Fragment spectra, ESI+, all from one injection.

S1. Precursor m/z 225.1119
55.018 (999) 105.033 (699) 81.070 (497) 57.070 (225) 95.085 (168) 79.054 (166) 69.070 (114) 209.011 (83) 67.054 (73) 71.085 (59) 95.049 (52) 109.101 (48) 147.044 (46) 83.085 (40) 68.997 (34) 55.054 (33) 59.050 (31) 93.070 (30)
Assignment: Main product ions: 105.033 C7H5O+, 81.070 C6H9+, 57.070 C4H9+, 55.018 C3H3O+. The ion is C12H17O4+. Estimated probability 0.99. It comes off at 29.2 min.

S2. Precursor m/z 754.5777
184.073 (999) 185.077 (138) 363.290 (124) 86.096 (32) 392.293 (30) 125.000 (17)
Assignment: Precursor ion composition C43H81NO7P+; no structure assigned. It comes off at 29.1 min.

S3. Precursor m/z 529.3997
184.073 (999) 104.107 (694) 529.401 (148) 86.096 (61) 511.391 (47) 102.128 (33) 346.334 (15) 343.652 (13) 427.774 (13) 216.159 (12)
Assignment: Formula only (level 4): ion C32H53N2O4+; adduct uncertain. It comes off at 29.1 min.

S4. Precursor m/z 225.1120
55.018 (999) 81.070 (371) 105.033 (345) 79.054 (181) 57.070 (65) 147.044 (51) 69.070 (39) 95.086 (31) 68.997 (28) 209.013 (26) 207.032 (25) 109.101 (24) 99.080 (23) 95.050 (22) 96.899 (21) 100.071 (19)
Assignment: C12H17O4+; most likely C12H16O4 as [M+H]+. No structure assigned. Estimated probability 0.93. It comes off at 29.0 min.
Chance of each structure for C12H16O4 [M+H]+: (2-prop-2-enoyloxycyclohexyl) prop-2-enoate, C=CC(=O)OC1CCCCC1OC(=O)C=C, p=10%; (4-prop-2-enoyloxycyclohexyl) prop-2-enoate, C=CC(=O)OC1CCC(OC(=O)C=C)CC1, p=8%; (3-prop-2-enoyloxycyclohexyl) prop-2-enoate, C=CC(=O)OC1CCCC(OC(=O)C=C)C1, p=3%; something else, p=79%

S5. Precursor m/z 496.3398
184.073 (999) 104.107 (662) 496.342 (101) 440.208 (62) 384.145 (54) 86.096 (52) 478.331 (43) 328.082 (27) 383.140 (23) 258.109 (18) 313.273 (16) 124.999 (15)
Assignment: Fragments are those of a lysophosphatidylcholine. Mass fits LPC 16:0, C24H50NO7P, as [M+H]+. It comes off at 29.0 min.

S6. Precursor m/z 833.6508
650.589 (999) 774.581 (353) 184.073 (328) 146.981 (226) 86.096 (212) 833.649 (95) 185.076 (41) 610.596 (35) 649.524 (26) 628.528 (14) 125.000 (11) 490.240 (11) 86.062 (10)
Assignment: C47H91N2NaO6P+; most likely C47H91N2O6P as [M+Na]+. No structure assigned. Class: Sphingolipids. Estimated probability 0.96. It comes off at 29.1 min.

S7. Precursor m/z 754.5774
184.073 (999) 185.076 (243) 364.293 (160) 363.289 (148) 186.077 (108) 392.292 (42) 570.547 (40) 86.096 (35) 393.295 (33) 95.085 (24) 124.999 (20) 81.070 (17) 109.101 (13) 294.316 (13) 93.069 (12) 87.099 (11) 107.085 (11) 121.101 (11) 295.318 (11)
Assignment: Main product ions: 392.292 C20H43NO4P+, 363.289 C23H39O3+, 184.073 C5H15NO4P+. The ion is best explained as C43H81NO7P+. It comes off at 29.0 min.

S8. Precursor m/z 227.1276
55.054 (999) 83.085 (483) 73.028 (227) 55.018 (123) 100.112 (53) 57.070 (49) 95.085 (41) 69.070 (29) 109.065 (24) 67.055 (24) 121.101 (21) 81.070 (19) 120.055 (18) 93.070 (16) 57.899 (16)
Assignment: Main product ions: 95.085 C7H11+, 83.085 C6H11+, 73.028 C3H5O2+, 57.070 C4H9+, 55.054 C4H7+, 55.018 C3H3O+. The ion is C12H19O4+. Estimated probability 1.00. It comes off at 29.0 min.

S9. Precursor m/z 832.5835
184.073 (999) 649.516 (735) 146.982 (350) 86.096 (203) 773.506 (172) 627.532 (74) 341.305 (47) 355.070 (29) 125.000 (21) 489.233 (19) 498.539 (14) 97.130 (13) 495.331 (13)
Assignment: Assigned ions: 773.506 C43H75NaO8P+, 341.305 C21H41O3+, 146.982 C2H5NaO4P+, 86.096 C5H12N+. The ion is C46H84NNaO8P+. Class: Glycerophospholipids. Estimated probability 0.97. It comes off at 29.1 min.

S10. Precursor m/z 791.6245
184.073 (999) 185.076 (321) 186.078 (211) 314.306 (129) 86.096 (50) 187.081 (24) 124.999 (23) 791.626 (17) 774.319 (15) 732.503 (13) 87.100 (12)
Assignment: No annotation. It comes off at 29.1 min.

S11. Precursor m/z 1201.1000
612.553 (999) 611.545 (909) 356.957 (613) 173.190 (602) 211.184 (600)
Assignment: Unassigned. It comes off at 29.2 min.

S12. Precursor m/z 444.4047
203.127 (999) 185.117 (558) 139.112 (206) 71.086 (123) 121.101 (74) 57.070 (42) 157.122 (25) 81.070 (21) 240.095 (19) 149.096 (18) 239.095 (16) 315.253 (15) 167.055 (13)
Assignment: Fragment formulas: 203.127 C10H19O4+, 185.117 C10H17O3+, 139.112 C9H15O+. The ion is C26H54NO4+. Class: Fatty Acyls. Estimated probability 1.00. It comes off at 29.2 min.

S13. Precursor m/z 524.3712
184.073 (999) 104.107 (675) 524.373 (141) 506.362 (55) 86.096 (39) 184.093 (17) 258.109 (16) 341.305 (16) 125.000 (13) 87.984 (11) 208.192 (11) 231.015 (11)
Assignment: Fragment formulas: 184.073 C5H15NO4P+, 104.107 C5H14NO+. lysophosphatidylcholine; LPC 18:0; C26H54NO7P; [M+H]+. It comes off at 29.2 min.

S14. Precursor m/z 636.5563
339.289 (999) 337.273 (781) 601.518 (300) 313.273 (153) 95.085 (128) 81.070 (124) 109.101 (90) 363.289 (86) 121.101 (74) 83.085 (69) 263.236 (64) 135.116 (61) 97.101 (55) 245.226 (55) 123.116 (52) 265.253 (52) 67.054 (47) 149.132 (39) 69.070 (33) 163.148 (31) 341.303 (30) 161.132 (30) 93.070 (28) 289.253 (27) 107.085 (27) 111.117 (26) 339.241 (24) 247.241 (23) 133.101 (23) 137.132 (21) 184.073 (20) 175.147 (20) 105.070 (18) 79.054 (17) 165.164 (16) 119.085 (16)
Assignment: Lipid: DG 18:1_18:2 (C39H70O5, [M+NH4]+). It comes off at 29.2 min.

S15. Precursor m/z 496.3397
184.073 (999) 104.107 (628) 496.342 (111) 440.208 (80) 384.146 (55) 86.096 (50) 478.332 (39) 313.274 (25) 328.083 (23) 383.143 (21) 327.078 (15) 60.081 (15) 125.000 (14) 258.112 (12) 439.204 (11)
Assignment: LPC 16:0, C24H50NO7P, [M+H]+; lysophosphatidylcholine by its class-specific fragments. It comes off at 29.2 min.

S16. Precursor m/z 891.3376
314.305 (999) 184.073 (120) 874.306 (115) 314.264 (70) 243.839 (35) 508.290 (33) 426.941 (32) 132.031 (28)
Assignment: No annotation. It comes off at 29.2 min.

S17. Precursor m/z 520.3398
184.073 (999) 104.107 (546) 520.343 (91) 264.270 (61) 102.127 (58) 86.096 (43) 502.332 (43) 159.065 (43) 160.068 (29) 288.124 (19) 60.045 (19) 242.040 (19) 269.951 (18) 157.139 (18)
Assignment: [M+H]+ of LPC 18:2, C26H50NO7P (rule-based lipid annotation). It comes off at 29.1 min.

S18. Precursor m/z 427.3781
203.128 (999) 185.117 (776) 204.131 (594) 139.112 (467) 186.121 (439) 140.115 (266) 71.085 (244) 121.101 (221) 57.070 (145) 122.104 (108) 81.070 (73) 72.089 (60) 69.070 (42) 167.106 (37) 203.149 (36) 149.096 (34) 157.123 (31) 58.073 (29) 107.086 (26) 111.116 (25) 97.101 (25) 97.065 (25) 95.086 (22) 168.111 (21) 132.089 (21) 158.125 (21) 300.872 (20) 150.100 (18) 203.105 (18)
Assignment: Main product ions: 203.128 C10H19O4+, 185.117 C10H17O3+. C26H51O4+; most likely C26H50O4 as [M+H]+. No structure assigned. Class: Fatty Acyls. Estimated probability 0.99. It comes off at 29.1 min.
Chance of each structure for C26H50O4 [M+H]+: bis (2ethylhexyl) sebacate, CCCCC(CC)COC(=O)CCCCCCCCC(=O)OCC(CC)CCCC, p=10%; Dioctyl sebacate, CCCCCCCCOC(=O)CCCCCCCCC(=O)OCCCCCCCC, p=10%; bis(6-methylheptyl) decanedioate, CC(C)CCCCCOC(=O)CCCCCCCCC(=O)OCCCCCC(C)C, p=3%; something else, p=77%

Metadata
Source: Homo sapiens
MS platform: Orbitrap Eclipse
Sample: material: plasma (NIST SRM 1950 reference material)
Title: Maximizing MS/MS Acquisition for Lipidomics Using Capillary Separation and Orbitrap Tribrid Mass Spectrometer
Keywords: lipidomics, nanoLC, tribrid instrument
